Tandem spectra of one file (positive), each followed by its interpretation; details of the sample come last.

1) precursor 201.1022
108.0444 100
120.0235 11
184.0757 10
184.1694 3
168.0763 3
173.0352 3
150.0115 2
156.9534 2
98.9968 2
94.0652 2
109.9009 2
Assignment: C12H12N2O, seen as [M+H]+; assigned to 4,4`-Oxydianiline, Nc1ccc(Oc2ccc(N)cc2)cc1. Eluted at 52.9 min.
Structure candidates for C12H12N2O [M+H]+, most likely first: 4,4`-Oxydianiline, Nc1ccc(Oc2ccc(N)cc2)cc1: 94%; something else: 6%
Fragment ions: 108.0444 C6H6NO+ (piece *Oc1ccc(N)cc1); 184.0757 C12H10NO+ (loss of NH3)

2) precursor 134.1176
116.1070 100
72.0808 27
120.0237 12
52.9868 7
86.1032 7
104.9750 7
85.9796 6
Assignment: C6H16NO2+; most likely C6H15NO2 as [M+H]+. No structure assigned. Class: Organonitrogen compounds. Eluted at 53.1 min.
Fragment ions: 72.0808 C4H10N+ (loss of C2H6O2); 116.1070 C6H14NO+ (loss of H2O)

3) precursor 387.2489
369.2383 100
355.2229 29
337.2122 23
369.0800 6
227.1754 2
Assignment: C19H35N2O6+; most likely C19H34N2O6 as [M+H]+. No structure assigned. Eluted at 53.1 min.
Structure candidates for C19H34N2O6 [M+H]+, most likely first: COC(=O)CCCCC(=O)NCCCCCCNC(=O)CCCCC(=O)O (in silico): 14%; something else: 86%
Fragment ions: 337.2122 C18H29N2O4+ (loss of CH6O2); 355.2229 C18H31N2O5+ (loss of CH4O); 369.2383 C19H33N2O5+ (loss of H2O)

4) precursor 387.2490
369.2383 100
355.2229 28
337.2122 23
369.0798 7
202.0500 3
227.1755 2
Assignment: C19H35N2O6+; most likely C19H34N2O6 as [M+H]+. No structure assigned. Eluted at 54.1 min.
Structure candidates for C19H34N2O6 [M+H]+, most likely first: COC(=O)CCCCC(=O)NCCCCCCNC(=O)CCCCC(=O)O (in silico): 14%; something else: 86%
Fragment ions: 337.2122 C18H29N2O4+ (loss of CH6O2); 355.2229 C18H31N2O5+ (loss of CH4O); 369.2383 C19H33N2O5+ (loss of H2O)

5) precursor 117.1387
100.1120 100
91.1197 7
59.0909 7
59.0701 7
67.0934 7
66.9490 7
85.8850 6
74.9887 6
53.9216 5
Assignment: C6H17N2+; most likely C6H16N2 as [M+H]+. No structure assigned. Class: Organonitrogen compounds. Eluted at 54.9 min.
Structure candidates for C6H16N2 [M+H]+, most likely first: 1,6-Hexanediamine, NCCCCCCN: 47%; N',N'-diethylethane-1,2-diamine, CCN(CC)CCN: 6%; 2-ethylbutane-1,3-diamine, CCC(CN)C(C)N: 5%; something else: 42%
Fragment ions: 100.1120 C6H14N+ (loss of NH3)

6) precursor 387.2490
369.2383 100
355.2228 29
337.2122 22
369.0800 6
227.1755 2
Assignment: C19H35N2O6+; most likely C19H34N2O6 as [M+H]+. No structure assigned. Eluted at 55.1 min.
Structure candidates for C19H34N2O6 [M+H]+, most likely first: COC(=O)CCCCC(=O)NCCCCCCNC(=O)CCCCC(=O)O (in silico): 14%; something else: 86%
Fragment ions: 337.2122 C18H29N2O4+ (loss of CH6O2); 355.2228 C18H31N2O5+ (loss of CH4O); 369.2383 C19H33N2O5+ (loss of H2O)

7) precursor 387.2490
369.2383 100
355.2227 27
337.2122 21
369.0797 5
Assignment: C19H35N2O6+; most likely C19H34N2O6 as [M+H]+. No structure assigned. Eluted at 56.2 min.
Structure candidates for C19H34N2O6 [M+H]+, most likely first: COC(=O)CCCCC(=O)NCCCCCCNC(=O)CCCCC(=O)O (in silico): 14%; something else: 86%
Fragment ions: 337.2122 C18H29N2O4+ (loss of CH6O2); 355.2227 C18H31N2O5+ (loss of CH4O); 369.2383 C19H33N2O5+ (loss of H2O)

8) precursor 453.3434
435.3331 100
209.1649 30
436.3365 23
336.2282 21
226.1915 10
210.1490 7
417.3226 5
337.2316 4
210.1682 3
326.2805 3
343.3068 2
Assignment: The ion is C24H45N4O4+. Class: Lactams. Eluted at 56.9 min.
Fragment ions: 209.1649 C12H21N2O+; 210.1490 C12H20NO2+; 226.1915 C12H24N3O+; 336.2282 C18H30N3O3+; 417.3226 C24H41N4O2+ (loss of 2 H2O); 435.3331 C24H43N4O3+ (loss of H2O)

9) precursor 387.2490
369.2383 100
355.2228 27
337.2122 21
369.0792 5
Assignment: C19H35N2O6+; most likely C19H34N2O6 as [M+H]+. No structure assigned. Eluted at 57.2 min.
Structure candidates for C19H34N2O6 [M+H]+, most likely first: COC(=O)CCCCC(=O)NCCCCCCNC(=O)CCCCC(=O)O (in silico): 14%; something else: 86%
Fragment ions: 337.2122 C18H29N2O4+ (loss of CH6O2); 355.2228 C18H31N2O5+ (loss of CH4O); 369.2383 C19H33N2O5+ (loss of H2O)

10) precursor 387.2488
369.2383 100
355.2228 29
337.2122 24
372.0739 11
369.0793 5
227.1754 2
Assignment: C19H35N2O6+; most likely C19H34N2O6 as [M+H]+. No structure assigned. Eluted at 58.3 min.
Structure candidates for C19H34N2O6 [M+H]+, most likely first: COC(=O)CCCCC(=O)NCCCCCCNC(=O)CCCCC(=O)O (in silico): 14%; something else: 86%
Fragment ions: 337.2122 C18H29N2O4+ (loss of CH6O2); 355.2228 C18H31N2O5+ (loss of CH4O); 369.2383 C19H33N2O5+ (loss of H2O)

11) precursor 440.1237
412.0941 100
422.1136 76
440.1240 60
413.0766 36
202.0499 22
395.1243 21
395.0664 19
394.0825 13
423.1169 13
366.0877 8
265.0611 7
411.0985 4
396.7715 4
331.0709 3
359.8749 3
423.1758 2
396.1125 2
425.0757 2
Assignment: C25H18N3O5+; most likely C25H17N3O5 as [M+H]+. No structure assigned. Eluted at 58.6 min.
Fragment ions: 202.0499 C11H8NO3+; 265.0611 C15H9N2O3+; 366.0877 C22H12N3O3+ (loss of C3H6O2); 394.0825 C23H12N3O4+ (loss of C2H6O); 395.1243 C24H17N3O3+•; 411.0985 C24H15N2O5+ (loss of CH3N); 412.0941 C23H14N3O5+ (loss of C2H4); 422.1136 C25H16N3O4+ (loss of H2O); 440.1240 C25H18N3O5+ (precursor)

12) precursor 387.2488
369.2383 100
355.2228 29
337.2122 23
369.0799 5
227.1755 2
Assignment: C19H35N2O6+; most likely C19H34N2O6 as [M+H]+. No structure assigned. Eluted at 59.5 min.
Structure candidates for C19H34N2O6 [M+H]+, most likely first: COC(=O)CCCCC(=O)NCCCCCCNC(=O)CCCCC(=O)O (in silico): 14%; something else: 86%
Fragment ions: 337.2122 C18H29N2O4+ (loss of CH6O2); 355.2228 C18H31N2O5+ (loss of CH4O); 369.2383 C19H33N2O5+ (loss of H2O)

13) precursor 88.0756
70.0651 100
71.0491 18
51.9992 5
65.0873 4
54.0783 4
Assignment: C4H10NO+; most likely C4H9NO as [M+H]+. No structure assigned. Eluted at 59.9 min.
Structure candidates for C4H9NO [M+H]+, most likely first: 3-aminobut-3-en-2-ol, C=C(N)C(C)O: 18%; 2-methylazetidin-2-ol, CC1(O)CCN1: 17%; 3-methylazetidin-2-ol, CC1CNC1O: 7%; 2-(1-Aziridinyl)ethanol, OCCN1CC1: 3%; something else: 55%
Fragment ions: 70.0651 C4H8N+ (loss of H2O); 71.0491 C4H7O+ (loss of NH3)

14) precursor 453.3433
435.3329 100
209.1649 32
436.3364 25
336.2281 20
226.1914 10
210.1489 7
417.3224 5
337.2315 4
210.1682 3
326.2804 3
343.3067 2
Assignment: The ion is C24H45N4O4+. Class: Lactams. Eluted at 60.0 min.
Fragment ions: 209.1649 C12H21N2O+; 210.1489 C12H20NO2+; 226.1914 C12H24N3O+; 336.2281 C18H30N3O3+; 417.3224 C24H41N4O2+ (loss of 2 H2O); 435.3329 C24H43N4O3+ (loss of H2O)

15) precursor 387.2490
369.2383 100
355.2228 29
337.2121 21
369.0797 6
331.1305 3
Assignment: C19H35N2O6+; most likely C19H34N2O6 as [M+H]+. No structure assigned. Eluted at 60.5 min.
Structure candidates for C19H34N2O6 [M+H]+, most likely first: COC(=O)CCCCC(=O)NCCCCCCNC(=O)CCCCC(=O)O (in silico): 14%; something else: 86%
Fragment ions: 337.2121 C18H29N2O4+ (loss of CH6O2); 355.2228 C18H31N2O5+ (loss of CH4O); 369.2383 C19H33N2O5+ (loss of H2O)

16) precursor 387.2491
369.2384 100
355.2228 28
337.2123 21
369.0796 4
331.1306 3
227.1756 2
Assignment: C19H35N2O6+; most likely C19H34N2O6 as [M+H]+. No structure assigned. Eluted at 61.5 min.
Structure candidates for C19H34N2O6 [M+H]+, most likely first: COC(=O)CCCCC(=O)NCCCCCCNC(=O)CCCCC(=O)O (in silico): 14%; something else: 86%
Fragment ions: 337.2123 C18H29N2O4+ (loss of CH6O2); 355.2228 C18H31N2O5+ (loss of CH4O); 369.2384 C19H33N2O5+ (loss of H2O)

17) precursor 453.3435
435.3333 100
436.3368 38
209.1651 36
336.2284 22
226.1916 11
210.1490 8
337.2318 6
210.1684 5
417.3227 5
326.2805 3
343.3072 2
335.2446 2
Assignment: The ion is C24H45N4O4+. Class: Lactams. Eluted at 62.1 min.
Fragment ions: 209.1651 C12H21N2O+; 210.1490 C12H20NO2+; 226.1916 C12H24N3O+; 336.2284 C18H30N3O3+; 417.3227 C24H41N4O2+ (loss of 2 H2O); 435.3333 C24H43N4O3+ (loss of H2O)

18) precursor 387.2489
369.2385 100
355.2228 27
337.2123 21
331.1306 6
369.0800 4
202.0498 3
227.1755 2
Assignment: C19H35N2O6+; most likely C19H34N2O6 as [M+H]+. No structure assigned. Eluted at 62.6 min.
Structure candidates for C19H34N2O6 [M+H]+, most likely first: COC(=O)CCCCC(=O)NCCCCCCNC(=O)CCCCC(=O)O (in silico): 14%; something else: 86%
Fragment ions: 337.2123 C18H29N2O4+ (loss of CH6O2); 355.2228 C18H31N2O5+ (loss of CH4O); 369.2385 C19H33N2O5+ (loss of H2O)

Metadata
Source given for the study: environmental samples
Acquired on: LTQ Orbitrap Velos Pro
Study design: Stream water from hydraulic-fracturing-impacted and unimpacted streams was amended with the biocide DBNPA and incubated in microcosms. The study looks for DBNPA degradation products and brominated by-products over time in biotic and abiotic microcosms.
Material: stream water
Time: day 21
Setting: East Elk stream
Microcosm type: biotic
Treatment: DBNPA biocide
Health: hydraulic fracturing unimpacted
Dataset: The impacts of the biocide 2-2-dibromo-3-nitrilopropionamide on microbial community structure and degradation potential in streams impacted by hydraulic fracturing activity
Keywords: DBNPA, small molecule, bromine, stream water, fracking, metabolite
